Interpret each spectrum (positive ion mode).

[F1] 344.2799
326.3052=52 309.2421=52[C19H33O3+] 295.2265=42[C18H31O3+] 277.2160=87[C18H29O2+] 249.2213=100[C17H29O+] 231.2108=19[C17H27+] 141.1273=50[C9H17O+] 134.1176=64 123.1168=18[C9H15+] 116.1070=46 109.1012=27[C8H13+] 98.0964=34 93.0699=19[C7H9+] 81.0701=22[C6H9+].
Annotation: The ion is C19H38NO4+. Estimated probability 1.00. RT 10.7 min.

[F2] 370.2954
352.3212=4 352.2204=6 227.1280=100[C12H19O4+] 209.1167=5 165.0912=63[C10H13O2+] 147.0809=6[C10H11O+] 139.0755=9[C8H11O2+] 133.0859=20 121.0649=78[C8H9O+] 111.1168=5[C8H15+] 95.0856=4[C7H11+] 93.0699=13[C7H9+] 89.0598=27 85.1013=22[C6H13+].
Annotation: C21H40NO4+; most likely C21H36O4 as [M+NH4]+. No structure assigned. Class: Phenol ethers. Estimated probability 0.98. RT 10.7 min.
Candidates for C21H36O4 [M+NH4]+, with the chance of each: CCCCCCC(C)(C)c1ccc(OCCOCCOCCO)cc1, p=0.29; something else, p=0.71

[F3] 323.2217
291.1954=35[C18H27O3+] 263.2003=4[C17H27O2+] 245.1899=7[C17H25O+] 193.1224=100[C12H17O2+] 179.1067=47[C11H15O2+] 171.1017=6[C9H15O3+] 165.0911=22[C10H13O2+] 151.1120=4[C10H15O+] 135.0804=5[C9H11O+] 125.0962=6[C8H13O+] 109.1012=5[C8H13+] 107.0856=7[C8H11+] 99.0805=7[C6H11O+] 93.0699=5[C7H9+].
Annotation: C19H31O4+; most likely C19H30O4 as [M+H]+. No structure assigned. Estimated probability 0.95. RT 10.8 min.

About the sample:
Source given for the study: environmental samples
Instrument: Q Exactive
Method: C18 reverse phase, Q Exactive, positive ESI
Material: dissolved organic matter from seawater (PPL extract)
Extract: solid phase extraction (PPL), methanol
Data set: Lab ETNP 2017 and 2018
Tags: DOM, marine metabolomes
